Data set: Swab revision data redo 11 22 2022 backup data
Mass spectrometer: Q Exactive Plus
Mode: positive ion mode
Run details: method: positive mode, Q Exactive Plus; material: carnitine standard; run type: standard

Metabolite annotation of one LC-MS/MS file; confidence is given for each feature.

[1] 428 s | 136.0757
91.055:100[C7H7+ (CH3NO lost)] 136.076:40[precursor] 119.035:10 92.050:5[C6H6N+ (C2H4O lost)] 118.065:5[C8H8N+ (H2O lost)]
Call: The ion is C8H10NO+. Likely class: Benzene and substituted derivatives.

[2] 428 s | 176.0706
176.070:100[precursor] 91.055:29[C7H7+ (C3H3NO2 lost)] 130.065:20[C9H8N+ (CH2O2 lost)] 161.047:10[C9H7NO2+•] 159.055:8 158.061:7[C10H8NO+ (H2O lost)] 130.086:6 120.080:6[C8H10N+ (C2O2 lost)] 135.055:5 148.075:5[C9H10NO+ (CO lost)]
Call: The ion is C10H10NO2+.

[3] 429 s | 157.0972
115.087:100[C5H11N2O+ (C2H2O lost)] 70.066:32[C4H8N+ (C3H5NO2 lost)] 114.066:18 157.097:17[precursor] 112.076:11[C6H10NO+ (CH3NO lost)] 140.071:8[C7H10NO2+ (NH3 lost)] 98.060:8[C5H8NO+ (C2H5NO lost)] 139.086:7[C7H11N2O+ (H2O lost)] 115.964:6 112.112:5
Call: C7H13N2O2+; most likely C7H12N2O2 as [M+H]+. No structure assigned.

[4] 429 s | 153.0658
153.066:100[precursor] 136.039:10[C7H6NO2+ (NH3 lost)] 126.055:9[C6H8NO2+ (HCN lost)] 110.060:7[C6H8NO+ (HNCO lost)] 92.050:6[C6H6N+ (CH3NO2 lost)] 108.045:6[C6H6NO+ (CH3NO lost)] 108.056:3 135.055:3[C7H7N2O+ (H2O lost)] 125.071:3[C6H9N2O+ (CO lost)] 107.061:2[C6H7N2+ (CH2O2 lost)]
Call: The ion is C7H9N2O2+.

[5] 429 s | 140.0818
140.082:100[precursor] 70.066:29[C4H8N+ (C2H2N2O lost)] 98.060:17[C5H8NO+ (CH2N2 lost)] 95.061:16[C5H7N2+ (CH3NO lost)] 112.087:13[C5H10N3+ (CO lost)] 112.040:8 123.055:6[C6H7N2O+ (NH3 lost)] 74.097:6 116.972:5 84.045:5[C4H6NO+ (C2H4N2 lost)]
Call: The ion is C6H10N3O+.

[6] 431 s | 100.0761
100.076:100[precursor] 56.050:9[C3H6N+ (C2H4O lost)] 82.066:4[C5H8N+ (H2O lost)] 72.056:4 72.045:3[C3H6NO+ (C2H4 lost)] 55.019:3[C3H3O+ (C2H7N lost)] 72.081:2[C4H10N+ (CO lost)] 69.071:2 55.055:2[C4H7+ (CH3NO lost)] 57.071:2[C4H9+ (HNCO lost)]
Call: The ion is C5H10NO+.

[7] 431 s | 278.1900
278.190:100[precursor] 91.055:41[C7H7+ benzyl/tropylium] 105.070:36[C8H9+] 117.070:28[C9H9+] 233.132:28[C18H17+ (C2H7N lost)] 191.086:20[C15H11+ (C5H13N lost)] 218.109:10[C17H14+•] 205.101:9[C16H13+ from *C=C1c2ccccc2CCc2ccccc21] 155.085:9[C12H11+] 84.081:9[C5H10N+]
Call: Level 2: Amitriptyline | C20H23N | [M+H]+ | CN(C)CCC=C1c2ccccc2CCc2ccccc21

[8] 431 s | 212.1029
212.105:100[precursor] 124.087:39[C6H10N3+ (C3H4O3 lost)] 166.097:28[C8H12N3O+ (CH2O2 lost)] 185.071:27 126.966:27 98.097:21[C6H12N+] 170.093:18[C7H12N3O2+ (C2H2O lost)] 194.117:17 166.123:16 70.104:16
Call: C9H14N3O3+; most likely C9H13N3O3 as [M+H]+. No structure assigned. Likely class: Carboxylic acids and derivatives.

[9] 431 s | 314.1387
268.097:100[C16H14NO3+ (C2H6O lost)] 286.107:20[C16H16NO4+ (C2H4 lost)] 212.107:13[C14H14NO+] 184.112:8[C13H14N+]
Call: Best structure, with high confidence: Coumarin 314, CCOC(=O)c1cc2cc3c4c(c2oc1=O)CCCN4CCC3 (C18H19NO4, [M+H]+). Likely class: Coumarins and derivatives.
Candidates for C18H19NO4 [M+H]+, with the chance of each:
- Coumarin 314, CCOC(=O)c1cc2cc3c4c(c2oc1=O)CCCN4CCC3 (0.90)
- other (0.10)

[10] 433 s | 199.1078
140.071:100[C7H10NO2+ (C2H5NO lost)] 199.108:87[precursor] 74.097:55[C4H12N+] 154.087:47[C8H12NO2+ (CH3NO lost)] 163.087:40[C9H11N2O+ (2 H2O lost)] 157.097:33[C7H13N2O2+ (C2H2O lost)] 135.092:32[C8H11N2+ (CH2O2 + H2O lost)] 112.076:30[C6H10NO+ (C3H5NO2 lost)] 70.066:28[C4H8N+] 121.077:27[C7H9N2+ (C2H6O3 lost)]
Call: The ion is C9H15N2O3+.

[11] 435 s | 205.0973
205.096:100[precursor] 164.070:56[C9H10NO2+ (C2H3N lost)] 84.960:44 149.023:22 163.002:21 131.049:19[C9H7O+ (C2H6N2O lost)] 98.987:16 144.992:16 110.060:16[C6H8NO+ (C5H5NO lost)] 113.964:13
Call: The ion is C11H13N2O2+.

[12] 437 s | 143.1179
98.097:100[C6H12N+ (CH3NO lost)] 143.118:95[precursor] 126.091:80[C7H12NO+ (NH3 lost)] 97.076:24[C5H9N2+ (C2H6O lost)] 58.066:18[C3H8N+ (C4H7NO lost)] 98.060:14[C5H8NO+ (C2H7N lost)] 70.066:12[C4H8N+ (C3H7NO lost)] 101.072:5[C4H9N2O+ (C3H6 lost)]
Call: The ion is C7H15N2O+.

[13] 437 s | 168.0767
168.077:100[precursor] 114.066:50[C4H8N3O+ (C3H2O lost)] 122.071:41[C6H8N3+ (CH2O2 lost)] 140.082:35[C6H10N3O+ (CO lost)] 95.061:9[C5H7N2+ (C2H3NO2 lost)] 125.060:8 98.060:7[C5H8NO+ (C2H2N2O lost)] 126.055:6[C6H8NO2+ (CH2N2 lost)] 140.071:6 150.055:6
Call: The ion is C7H10N3O2+.

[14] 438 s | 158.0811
112.076:100[C6H10NO+ (CH2O2 lost)] 98.060:77[C5H8NO+ (C2H4O2 lost)] 140.071:51[C7H10NO2+ (H2O lost)] 158.081:49[precursor] 70.066:47[C4H8N+ (C3H4O3 lost)] 112.112:42 84.081:18[C5H10N+ (C2H2O3 lost)] 98.097:13 116.071:13[C5H10NO2+ (C2H2O lost)] 84.045:12[C4H6NO+ (C3H6O2 lost)]
Call: The ion is C7H12NO3+.

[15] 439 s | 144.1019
98.097:100[C6H12N+ (CH2O2 lost)] 144.102:67[precursor] 98.060:24[C5H8NO+ (C2H6O lost)] 70.066:7[C4H8N+ (C3H6O2 lost)]
Call: The ion is C7H14NO2+.

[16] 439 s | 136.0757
91.055:100[C7H7+ (CH3NO lost)] 136.076:42[precursor] 119.035:10 92.050:5[C6H6N+ (C2H4O lost)] 118.065:5[C8H8N+ (H2O lost)] 108.045:4[C6H6NO+ (C2H4 lost)]
Call: The ion is C8H10NO+. Likely class: Benzene and substituted derivatives.

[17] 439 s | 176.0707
176.070:100[precursor] 91.055:22[C7H7+ (C3H3NO2 lost)] 130.065:16[C9H8N+ (CH2O2 lost)] 161.047:9[C9H7NO2+•] 148.075:8[C9H10NO+ (CO lost)] 120.081:6[C8H10N+ (C2O2 lost)] 159.054:6 135.055:6 131.068:6 158.060:5[C10H8NO+ (H2O lost)]
Call: The ion is C10H10NO2+.

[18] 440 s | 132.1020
86.097:100[C5H12N+ (CH2O2 lost)] 132.102:82[precursor] 87.045:69[C4H7O2+ (C2H7N lost)] 114.092:39[C6H12NO+ (H2O lost)] 114.055:26 72.081:25[C4H10N+ (C2H4O2 lost)] 84.081:22[C5H10N+ (CH4O2 lost)] 72.045:21 90.055:20[C3H8NO2+ (C3H6 lost)] 71.050:16
Call: Level 3: related to the [M+H]+ ion of N-butyrylglycine, CCCC(=O)NCC(=O)O, with +H2 -O (-13.9793 Da). (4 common, 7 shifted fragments) Likely C6H13NO2, observed as [M+H]+. The link is tentative.

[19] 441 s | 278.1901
278.190:100[precursor] 91.055:41[C7H7+ benzyl/tropylium] 117.070:29[C9H9+] 105.070:29[C8H9+] 233.132:28[C18H17+ (C2H7N lost)] 191.085:19[C15H11+ (C5H13N lost)] 218.109:11[C17H14+•] 84.081:10[C5H10N+] 205.101:9[C16H13+ from *C=C1c2ccccc2CCc2ccccc21] 155.086:9[C12H11+]
Call: C20H23N, seen as [M+H]+. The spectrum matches Amitriptyline, CN(C)CCC=C1c2ccccc2CCc2ccccc21 (MSI level 2). Class: Benzenoids / Dibenzocycloheptenes.

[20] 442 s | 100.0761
100.076:100[precursor] 56.050:9[C3H6N+ (C2H4O lost)] 72.056:3 55.019:3[C3H3O+ (C2H7N lost)] 82.066:3[C5H8N+ (H2O lost)] 72.045:3[C3H6NO+ (C2H4 lost)] 69.071:2 72.081:2[C4H10N+ (CO lost)] 58.066:2[C3H8N+ (C2H2O lost)] 57.071:2[C4H9+ (HNCO lost)]
Call: The ion is C5H10NO+.

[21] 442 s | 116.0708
116.071:100[precursor] 70.066:66[C4H8N+ (CH2O2 lost)] 98.097:53 98.060:43[C5H8NO+ (H2O lost)] 71.050:18[C4H7O+ (CH3NO lost)] 55.055:14[C4H7+ (CH3NO2 lost)] 88.076:11[C4H10NO+ (CO lost)] 55.019:10[C3H3O+ (C2H7NO lost)] 74.024:9[C2H4NO2+ (C3H6 lost)] 74.072:5
Call: The ion is C5H10NO2+. May be an in-source fragment.

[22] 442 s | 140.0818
140.082:100[precursor] 70.066:31[C4H8N+ (C2H2N2O lost)] 98.061:15[C5H8NO+ (CH2N2 lost)] 95.061:15[C5H7N2+ (CH3NO lost)] 112.087:12[C5H10N3+ (CO lost)] 112.039:9 123.056:8[C6H7N2O+ (NH3 lost)] 74.097:8 116.972:6 122.060:6
Call: The ion is C6H10N3O+.

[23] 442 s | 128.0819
128.082:100[precursor] 86.061:46[C4H8NO+ (CH2N2 lost)] 100.076:31 82.066:27 57.045:24[C2H5N2+ (C3H5NO lost)] 72.045:15[C3H6NO+ (C2H4N2 lost)] 58.066:11[C3H8N+ (C2H2N2O lost)] 111.056:7[C5H7N2O+ (NH3 lost)] 55.055:6[C4H7+ (CH3N3O lost)] 110.060:6
Call: The ion is C5H10N3O+.

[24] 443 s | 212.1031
212.104:100[precursor] 124.087:31[C6H10N3+ (C3H4O3 lost)] 185.071:25 98.097:22[C6H12N+] 126.966:22 166.098:21[C8H12N3O+ (CH2O2 lost)] 170.093:17[C7H12N3O2+ (C2H2O lost)] 166.123:15 114.067:14[C4H8N3O+ (C5H6O2 lost)] 153.065:14[C7H9N2O2+ (C2H5NO lost)]
Call: C9H14N3O3+; most likely C9H13N3O3 as [M+H]+. No structure assigned.

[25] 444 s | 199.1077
199.108:100[precursor] 140.071:96[C7H10NO2+ (C2H5NO lost)] 154.086:64[C8H12NO2+ (CH3NO lost)] 74.097:54[C4H12N+] 163.087:51[C9H11N2O+ (2 H2O lost)] 157.097:37[C7H13N2O2+ (C2H2O lost)] 140.107:36[C8H14NO+ (CHNO2 lost)] 121.076:35[C7H9N2+ (C2H6O3 lost)] 135.092:34[C8H11N2+ (CH2O2 + H2O lost)] 181.097:30[C9H13N2O2+ (H2O lost)]
Call: The ion is C9H15N2O3+.

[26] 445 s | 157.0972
115.087:100[C5H11N2O+ (C2H2O lost)] 70.066:32[C4H8N+ (C3H5NO2 lost)] 157.097:19[precursor] 114.066:17 112.076:11[C6H10NO+ (CH3NO lost)] 98.060:9[C5H8NO+ (C2H5NO lost)] 140.071:8[C7H10NO2+ (NH3 lost)] 139.086:6[C7H11N2O+ (H2O lost)] 115.964:6 112.112:5
Call: The ion is C7H13N2O2+.

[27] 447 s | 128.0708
128.071:100[precursor] 86.061:82[C4H8NO+ (C2H2O lost)] 100.076:58[C5H10NO+ (CO lost)] 82.066:47[C5H8N+ (CH2O2 lost)] 57.045:46 72.045:28[C3H6NO+ (C3H4O lost)] 58.066:20[C3H8N+ (C3H2O2 lost)] 55.055:12[C4H7+ (C2H3NO2 lost)] 111.056:12 110.060:12[C6H8NO+ (H2O lost)]
Call: The ion is C6H10NO2+.

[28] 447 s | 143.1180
98.097:100[C6H12N+ (CH3NO lost)] 143.118:98[precursor] 126.092:79[C7H12NO+ (NH3 lost)] 97.076:24[C5H9N2+ (C2H6O lost)] 58.066:16[C3H8N+ (C4H7NO lost)] 98.060:12[C5H8NO+ (C2H7N lost)] 70.066:11[C4H8N+ (C3H7NO lost)] 84.045:4[C4H6NO+ (C3H9N lost)] 72.045:4[C3H6NO+ (C4H9N lost)] 83.050:4[C5H7O+ (C2H8N2 lost)]
Call: The ion is C7H15N2O+.

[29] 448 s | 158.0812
112.076:100[C6H10NO+ (CH2O2 lost)] 98.060:74[C5H8NO+ (C2H4O2 lost)] 140.071:46[C7H10NO2+ (H2O lost)] 70.066:45[C4H8N+ (C3H4O3 lost)] 158.081:42[precursor] 112.112:37 84.081:16[C5H10N+ (C2H2O3 lost)] 98.097:13 116.071:13[C5H10NO2+ (C2H2O lost)] 84.045:11[C4H6NO+ (C3H6O2 lost)]
Call: The ion is C7H12NO3+.

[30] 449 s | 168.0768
168.077:100[precursor] 114.066:55[C4H8N3O+ (C3H2O lost)] 122.071:43[C6H8N3+ (CH2O2 lost)] 140.082:36[C6H10N3O+ (CO lost)] 95.061:9[C5H7N2+ (C2H3NO2 lost)] 125.060:9 98.060:9[C5H8NO+ (C2H2N2O lost)] 126.055:6[C6H8NO2+ (CH2N2 lost)] 150.055:6 140.071:6
Call: The ion is C7H10N3O2+.

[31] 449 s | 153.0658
153.066:100[precursor] 136.039:10[C7H6NO2+ (NH3 lost)] 126.055:8[C6H8NO2+ (HCN lost)] 92.050:6[C6H6N+ (CH3NO2 lost)] 108.045:6[C6H6NO+ (CH3NO lost)] 110.060:5[C6H8NO+ (HNCO lost)] 135.055:3[C7H7N2O+ (H2O lost)] 108.056:3 125.071:2[C6H9N2O+ (CO lost)] 107.061:2[C6H7N2+ (CH2O2 lost)]
Call: C7H9N2O2+; most likely C7H8N2O2 as [M+H]+. No structure assigned.

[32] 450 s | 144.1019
98.097:100[C6H12N+ (CH2O2 lost)] 144.102:66[precursor] 98.060:24[C5H8NO+ (C2H6O lost)] 70.066:6[C4H8N+ (C3H6O2 lost)]
Call: The ion is C7H14NO2+.

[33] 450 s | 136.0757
91.055:100[C7H7+ (CH3NO lost)] 136.076:40[precursor] 119.035:11 92.050:10[C6H6N+ (C2H4O lost)] 118.065:6[C8H8N+ (H2O lost)] 108.045:5[C6H6NO+ (C2H4 lost)]
Call: The ion is C8H10NO+. Likely class: Benzene and substituted derivatives.

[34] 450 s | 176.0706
176.070:100[precursor] 91.055:24[C7H7+ (C3H3NO2 lost)] 130.065:18[C9H8N+ (CH2O2 lost)] 120.081:10[C8H10N+ (C2O2 lost)] 161.047:9[C9H7NO2+•] 159.055:8 135.055:8 148.076:6[C9H10NO+ (CO lost)] 158.060:6[C10H8NO+ (H2O lost)] 158.080:6
Call: The ion is C10H10NO2+.

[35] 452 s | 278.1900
278.190:100[precursor] 91.055:40[C7H7+ benzyl/tropylium] 105.070:32[C8H9+] 233.132:29[C18H17+ (C2H7N lost)] 117.070:29[C9H9+] 191.085:17[C15H11+ (C5H13N lost)] 218.109:12[C17H14+•] 155.085:11[C12H11+] 205.101:9[C16H13+ from *C=C1c2ccccc2CCc2ccccc21] 84.081:8[C5H10N+]
Call: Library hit: Amitriptyline; C20H23N; [M+H]+; CN(C)CCC=C1c2ccccc2CCc2ccccc21. Isomers are not excluded.

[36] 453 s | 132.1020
86.097:100[C5H12N+ (CH2O2 lost)] 132.102:86[precursor] 87.045:68[C4H7O2+ (C2H7N lost)] 114.092:34[C6H12NO+ (H2O lost)] 114.055:33 72.081:26[C4H10N+ (C2H4O2 lost)] 72.045:23[C3H6NO+ (C3H8O lost)] 84.081:23[C5H10N+ (CH4O2 lost)] 90.055:22[C3H8NO2+ (C3H6 lost)] 86.060:17[C4H8NO+ (C2H6O lost)]
Call: C6H14NO2+; most likely C6H13NO2 as [M+H]+. No structure assigned. Likely class: Carboxylic acids and derivatives.

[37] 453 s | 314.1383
268.096:100[C16H14NO3+ (C2H6O lost)] 286.106:18 212.106:14 184.112:7[C13H14N+] 70.932:5
Call: Best structure, with high confidence: Coumarin 314, CCOC(=O)c1cc2cc3c4c(c2oc1=O)CCCN4CCC3 (C18H19NO4, [M+H]+). Likely class: Coumarins and derivatives.
Candidates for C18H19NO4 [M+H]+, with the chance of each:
- Coumarin 314, CCOC(=O)c1cc2cc3c4c(c2oc1=O)CCCN4CCC3 (0.90)
- other (0.10)

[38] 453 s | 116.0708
116.071:100[precursor] 70.066:63[C4H8N+ (CH2O2 lost)] 98.097:50 98.060:43[C5H8NO+ (H2O lost)] 71.050:16[C4H7O+ (CH3NO lost)] 55.055:13[C4H7+ (CH3NO2 lost)] 55.019:10[C3H3O+ (C2H7NO lost)] 88.076:10[C4H10NO+ (CO lost)] 74.061:7[C3H8NO+ (C2H2O lost)] 74.024:7[C2H4NO2+ (C3H6 lost)]
Call: The ion is C5H10NO2+. May be an in-source fragment.
